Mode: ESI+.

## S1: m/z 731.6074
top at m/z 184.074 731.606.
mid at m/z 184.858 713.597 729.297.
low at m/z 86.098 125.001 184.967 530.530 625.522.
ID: Lipid: SM 36:1;O2 (C41H83N2O6P, [M+H]+). Retention time: 6.5 min.
Peaks: 731.606 C41H84N2O6P+ precursor; 713.597 C41H82N2O5P+ (H2O lost); 184.074 C5H15NO4P+

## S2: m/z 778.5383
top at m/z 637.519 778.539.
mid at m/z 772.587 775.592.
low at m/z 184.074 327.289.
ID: [M+H]+ of PE 39:6, C44H76NO8P (rule-based lipid annotation). Sum composition; the individual chains are not resolved. Retention time: 6.5 min.
Peaks: 778.539 C44H77NO8P+ precursor; 637.519 C42H69O4+

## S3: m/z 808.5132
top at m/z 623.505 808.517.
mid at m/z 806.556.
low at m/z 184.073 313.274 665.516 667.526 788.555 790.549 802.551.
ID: PS 38:6, C44H74NO10P, [M+H]+; phosphatidylserine by its class-specific fragments. Sum composition; the individual chains are not resolved. Retention time: 5.2 min.

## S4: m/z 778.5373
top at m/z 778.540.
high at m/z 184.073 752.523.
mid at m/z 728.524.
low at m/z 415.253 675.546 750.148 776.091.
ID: phosphatidylcholine; PC 36:6; C44H76NO8P; [M+H]+. Retention time: 5.2 min.
Peaks: 778.540 C44H77NO8P+ precursor; 752.523 C42H75NO8P+ (C2H2 lost); 728.524 C40H75NO8P+ (C4H2 lost); 675.546 C42H76O4P+; 184.073 C5H15NO4P+

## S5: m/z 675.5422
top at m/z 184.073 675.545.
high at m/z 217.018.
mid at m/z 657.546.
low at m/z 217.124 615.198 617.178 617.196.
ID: SM 32:1;O2, C37H75N2O6P, [M+H]+; sphingomyelin by its class-specific fragments. Retention time: 5.2 min.
Peaks: 675.545 C37H76N2O6P+ precursor; 184.073 C5H15NO4P+

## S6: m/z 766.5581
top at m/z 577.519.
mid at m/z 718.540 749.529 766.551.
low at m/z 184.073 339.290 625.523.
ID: PG 34:1, C40H77O10P, [M+NH4]+; phosphatidylglycerol (or its isomer BMP) by its class-specific fragments. Only the total of carbons and double bonds is known. Retention time: 5.8 min.
Peaks: 766.551 C40H81NO10P+ precursor; 749.529 C40H78O10P+ (NH3 lost); 718.540 C39H77NO8P+ (CH4O2 lost); 577.519 C37H69O4+

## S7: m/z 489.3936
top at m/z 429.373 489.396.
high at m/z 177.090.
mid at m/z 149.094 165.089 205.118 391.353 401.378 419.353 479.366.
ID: The ion is C31H53O4+. (p = 0.98). Retention time: 5.7 min.
Peaks: 489.396 C31H53O4+ precursor; 429.373 C29H49O2+ (C2H4O2 lost); 419.353 C27H47O3+ (C4H6O lost); 401.378 C28H49O+ (C3H4O3 lost); 177.090 C11H13O2+

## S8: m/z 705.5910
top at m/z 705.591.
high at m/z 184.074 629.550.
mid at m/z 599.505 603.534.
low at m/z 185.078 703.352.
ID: SM 34:0;O2, C39H81N2O6P, [M+H]+; sphingomyelin by its class-specific fragments. Only the total of carbons and double bonds is known. Retention time: 6.1 min.
Peaks: 705.591 C39H82N2O6P+ precursor; 184.074 C5H15NO4P+

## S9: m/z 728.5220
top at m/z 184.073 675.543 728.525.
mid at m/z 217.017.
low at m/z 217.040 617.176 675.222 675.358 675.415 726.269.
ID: Level 3: PC 32:3 | C40H74NO8P | [M+H]+. Only the total of carbons and double bonds is known. Retention time: 5.2 min.
Peaks: 728.525 C40H75NO8P+ precursor; 184.073 C5H15NO4P+

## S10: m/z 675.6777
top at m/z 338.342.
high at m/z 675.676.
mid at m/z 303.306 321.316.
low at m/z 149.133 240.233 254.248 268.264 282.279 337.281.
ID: The ion is C44H87N2O2+. Class: Fatty Acyls. (p = 0.98). Retention time: 4.5 min.
Peaks: 675.676 C44H87N2O2+ precursor; 338.342 C22H44NO+; 321.316 C22H41O+; 303.306 C22H39+

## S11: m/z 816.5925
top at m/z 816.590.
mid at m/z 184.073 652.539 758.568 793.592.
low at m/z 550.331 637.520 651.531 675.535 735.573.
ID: ether phosphatidylcholine; PC O-40:8; C48H82NO7P; [M+H]+. Only the total of carbons and double bonds is known. Retention time: 6.5 min.
Peaks: 816.590 C48H83NO7P+ precursor; 184.073 C5H15NO4P+

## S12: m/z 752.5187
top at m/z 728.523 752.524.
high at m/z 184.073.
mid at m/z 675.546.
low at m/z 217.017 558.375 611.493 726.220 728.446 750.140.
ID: Level 3: PC 34:5 | C42H74NO8P | [M+H]+. Sum composition; the individual chains are not resolved. Retention time: 5.2 min.
Peaks: 752.524 C42H75NO8P+ precursor; 184.073 C5H15NO4P+

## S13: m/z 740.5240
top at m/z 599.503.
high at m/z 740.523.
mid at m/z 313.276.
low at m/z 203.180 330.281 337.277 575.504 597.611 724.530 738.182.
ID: Level 3: PE 36:4 | C41H74NO8P | [M+H]+. Only the total of carbons and double bonds is known. Retention time: 6.4 min.
Peaks: 740.523 C41H75NO8P+ precursor; 599.503 C39H67O4+

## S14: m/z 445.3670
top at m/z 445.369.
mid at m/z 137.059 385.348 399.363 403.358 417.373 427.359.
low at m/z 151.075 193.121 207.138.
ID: The ion is C29H49O3+. Class: Prenol lipids. (p = 0.97). Retention time: 4.9 min.
Peaks: 445.369 C29H49O3+ precursor; 427.359 C29H47O2+ (H2O lost); 417.373 C28H49O2+ (CO lost); 403.358 C27H47O2+ (C2H2O lost); 399.363 C28H47O+ (CH2O2 lost); 385.348 C27H45O+ (C2H4O2 lost); 207.138 C13H19O2+; 193.121 C12H17O2+; 151.075 C9H11O2+; 137.059 C8H9O2+

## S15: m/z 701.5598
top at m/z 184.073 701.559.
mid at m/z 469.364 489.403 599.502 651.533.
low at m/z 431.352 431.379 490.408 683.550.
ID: SM 34:2;O2, C39H77N2O6P, [M+H]+; sphingomyelin by its class-specific fragments. Retention time: 5.4 min.
Peaks: 701.559 C39H78N2O6P+ precursor; 683.550 C39H76N2O5P+ (H2O lost); 184.073 C5H15NO4P+

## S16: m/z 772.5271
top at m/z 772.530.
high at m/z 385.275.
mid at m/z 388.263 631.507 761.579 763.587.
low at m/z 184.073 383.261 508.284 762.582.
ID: The ion is C45H75NO7P+. Class: Glycerophospholipids. (p = 0.98). Retention time: 6.3 min.
Peaks: 772.530 C45H75NO7P+ precursor; 631.507 C43H67O3+; 508.284 C27H43NO6P+; 385.275 C25H37O3+; 184.073 C5H15NO4P+

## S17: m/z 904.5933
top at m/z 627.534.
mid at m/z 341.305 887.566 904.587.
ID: Ion C47H87NO13P+, likely [M+NH4]+ of C47H83O13P; structure open. Class: Glycerophospholipids. (p = 0.99). Retention time: 5.9 min.
Peaks: 904.587 C47H87NO13P+ precursor; 887.566 C47H84O13P+ (NH3 lost); 627.534 C41H71O4+; 341.305 C21H41O3+

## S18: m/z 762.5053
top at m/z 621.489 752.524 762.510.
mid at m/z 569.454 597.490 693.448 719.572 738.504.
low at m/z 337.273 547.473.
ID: [M+H]+ of PE 38:7, C43H72NO8P (rule-based lipid annotation). Retention time: 5.6 min.
Peaks: 762.510 C43H73NO8P+ precursor; 693.448 C39H66O8P+ (C4H7N lost); 621.489 C41H65O4+

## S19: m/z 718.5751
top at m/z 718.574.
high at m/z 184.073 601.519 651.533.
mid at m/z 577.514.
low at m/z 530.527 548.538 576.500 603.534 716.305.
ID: [M+H]+ of PC O-32:1, C40H80NO7P (rule-based lipid annotation). Sum composition; the individual chains are not resolved. Retention time: 6.5 min.
Peaks: 718.574 C40H81NO7P+ precursor; 651.533 C36H76O7P+ (C4H5N lost); 603.534 C39H71O4+; 601.519 C39H69O4+; 548.538 C36H70NO2+; 184.073 C5H15NO4P+

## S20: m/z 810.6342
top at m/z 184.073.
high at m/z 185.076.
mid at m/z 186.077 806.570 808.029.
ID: Precursor ion composition C47H89NO7P+; no structure assigned. Retention time: 6.4 min.
Peaks: 184.073 C5H15NO4P+

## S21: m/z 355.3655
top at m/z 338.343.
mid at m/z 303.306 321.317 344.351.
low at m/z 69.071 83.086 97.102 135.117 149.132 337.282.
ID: The ion is C22H47N2O+. (p = 0.97). Retention time: 4.5 min.
Peaks: 338.343 C22H44NO+ (NH3 lost)

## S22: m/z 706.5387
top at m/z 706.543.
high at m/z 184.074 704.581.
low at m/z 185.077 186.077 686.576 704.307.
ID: PC 30:0, C38H76NO8P, [M+H]+; phosphatidylcholine by its class-specific fragments. Retention time: 5.9 min.
Peaks: 706.543 C38H77NO8P+ precursor; 184.074 C5H15NO4P+

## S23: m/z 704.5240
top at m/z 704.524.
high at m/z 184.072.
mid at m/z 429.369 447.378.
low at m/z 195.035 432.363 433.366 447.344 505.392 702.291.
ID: Fragments are those of a phosphatidylcholine. Mass fits PC 30:1, C38H74NO8P, as [M+H]+. Only the total of carbons and double bonds is known. Retention time: 5.5 min.
Peaks: 704.524 C38H75NO8P+ precursor; 184.072 C5H15NO4P+

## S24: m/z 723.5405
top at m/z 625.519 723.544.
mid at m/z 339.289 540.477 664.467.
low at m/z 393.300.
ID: Ion C39H77N2NaO6P+, likely [M+Na]+ of C39H77N2O6P; structure open. Class: Sphingolipids. (p = 0.96). Retention time: 5.3 min.
Peaks: 723.544 C39H77N2NaO6P+ precursor; 664.467 C36H68NNaO6P+ (C3H9N lost)

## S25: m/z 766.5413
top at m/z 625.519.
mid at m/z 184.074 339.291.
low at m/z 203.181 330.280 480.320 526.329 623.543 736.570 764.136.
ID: The ion is C43H77NO8P+. Class: Glycerophospholipids. (p = 1.00). Retention time: 6.5 min.
Peaks: 625.519 C41H69O4+; 339.291 C21H39O3+; 184.074 C5H15NO4P+

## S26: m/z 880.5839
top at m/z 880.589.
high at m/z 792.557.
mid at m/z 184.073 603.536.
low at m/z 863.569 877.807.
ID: PC 44:11, C52H82NO8P, [M+H]+; phosphatidylcholine by its class-specific fragments. Retention time: 5.8 min.
Peaks: 880.589 C52H83NO8P+ precursor; 603.536 C39H71O4+; 184.073 C5H15NO4P+

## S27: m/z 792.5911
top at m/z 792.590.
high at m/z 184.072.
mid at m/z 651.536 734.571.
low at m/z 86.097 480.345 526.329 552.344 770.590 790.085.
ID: Level 3: PC O-38:6 | C46H82NO7P | [M+H]+. Retention time: 6.6 min.
Peaks: 792.590 C46H83NO7P+ precursor; 552.344 C30H51NO6P+; 184.072 C5H15NO4P+

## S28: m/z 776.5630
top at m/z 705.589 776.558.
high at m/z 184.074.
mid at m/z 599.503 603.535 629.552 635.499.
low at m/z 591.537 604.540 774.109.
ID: Precursor ion composition C45H79NO7P+; no structure assigned. Retention time: 6.1 min.
Peaks: 776.558 C45H79NO7P+ precursor; 629.552 C41H73O4+; 603.535 C39H71O4+; 599.503 C39H67O4+; 184.074 C5H15NO4P+

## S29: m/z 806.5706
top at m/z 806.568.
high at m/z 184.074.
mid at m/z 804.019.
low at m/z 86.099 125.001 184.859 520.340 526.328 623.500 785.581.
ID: Level 3: PC 38:6 | C46H80NO8P | [M+H]+. Retention time: 5.9 min.
Peaks: 806.568 C46H81NO8P+ precursor; 520.340 C26H51NO7P+; 184.074 C5H15NO4P+

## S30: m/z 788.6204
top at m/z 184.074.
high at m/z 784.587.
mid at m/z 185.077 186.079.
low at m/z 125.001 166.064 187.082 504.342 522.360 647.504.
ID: Fragments are those of a phosphatidylcholine. Mass fits PC 36:1, C44H86NO8P, as [M+H]+. Retention time: 6.4 min.
Peaks: 647.504 C36H72O7P+

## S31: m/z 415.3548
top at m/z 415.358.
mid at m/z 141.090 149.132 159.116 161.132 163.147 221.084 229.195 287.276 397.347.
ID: The ion is C28H47O2+. (p = 0.99). Retention time: 4.3 min.
Peaks: 415.358 C28H47O2+ precursor; 397.347 C28H45O+ (H2O lost); 229.195 C17H25+; 163.147 C12H19+; 161.132 C12H17+; 159.116 C12H15+; 149.132 C11H17+; 141.090 C8H13O2+

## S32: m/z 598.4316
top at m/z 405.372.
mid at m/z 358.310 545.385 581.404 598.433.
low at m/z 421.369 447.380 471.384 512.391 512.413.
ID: Ion C33H60NO8+, likely [M+NH4]+ of C33H56O8; structure open. (p = 0.92). Retention time: 3.9 min.
Ranked candidates for C33H56O8 [M+NH4]+: CCCCCCCCCCCCCCCCCCCCCc1cc(O)cc(OC2OC(C(=O)O)C(O)C(O)C2O)c1 (in silico) 0.21; other 0.79
Peaks: 598.433 C33H60NO8+ precursor; 581.404 C33H57O8+ (NH3 lost); 545.385 C33H53O6+ (2 H2O + NH3 lost); 421.369 C27H49O3+; 405.372 C27H49O2+; 358.310 C24H40NO+

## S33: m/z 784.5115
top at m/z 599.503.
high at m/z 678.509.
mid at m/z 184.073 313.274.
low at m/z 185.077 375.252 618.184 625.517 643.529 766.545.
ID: Level 3: PS 36:4 | C42H74NO10P | [M+H]+. Only the total of carbons and double bonds is known. Retention time: 5.3 min.
Peaks: 599.503 C39H67O4+; 313.274 C19H37O3+

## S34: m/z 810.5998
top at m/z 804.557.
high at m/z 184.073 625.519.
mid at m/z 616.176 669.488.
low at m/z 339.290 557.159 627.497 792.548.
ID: Lipid: PC 38:4 (C46H84NO8P, [M+H]+). Retention time: 5.4 min.
Peaks: 669.488 C38H70O7P+; 184.073 C5H15NO4P+

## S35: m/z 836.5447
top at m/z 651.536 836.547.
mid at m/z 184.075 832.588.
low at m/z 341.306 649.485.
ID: Lipid: PS 40:6 (C46H78NO10P, [M+H]+). Sum composition; the individual chains are not resolved. Retention time: 5.9 min.

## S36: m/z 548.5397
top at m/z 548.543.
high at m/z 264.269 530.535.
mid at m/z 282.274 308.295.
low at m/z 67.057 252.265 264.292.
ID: Fragments are those of a ceramide. Mass fits Cer 18:1;O2/18:0, C36H71NO3, as [M+H-H2O]+. Double-bond positions are not determined. Retention time: 6.5 min.
Peaks: 548.543 C36H70NO2+ precursor; 308.295 C20H38NO+; 264.269 C18H34N+

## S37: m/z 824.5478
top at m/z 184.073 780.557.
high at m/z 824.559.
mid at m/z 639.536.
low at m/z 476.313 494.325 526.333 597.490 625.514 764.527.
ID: [M+H]+ of PS 39:5, C45H78NO10P. (p = 0.96). Retention time: 5.7 min.
Peaks: 780.557 C44H79NO8P+ (CO2 lost); 184.073 C5H15NO4P+

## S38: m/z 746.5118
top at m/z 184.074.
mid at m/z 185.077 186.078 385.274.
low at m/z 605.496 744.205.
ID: Precursor ion composition C43H73NO7P+; no structure assigned. Retention time: 6.0 min.
Peaks: 385.274 C25H37O3+; 184.074 C5H15NO4P+

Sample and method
Organism or sample type: Rattus norvegicus
Preparation in this study: Lipid extraction from supraspinatus muscle.
Setting: right shoulder
Health: rotator cuff tear
Material: supraspinatus muscle
Time: 0 days after surgery
Data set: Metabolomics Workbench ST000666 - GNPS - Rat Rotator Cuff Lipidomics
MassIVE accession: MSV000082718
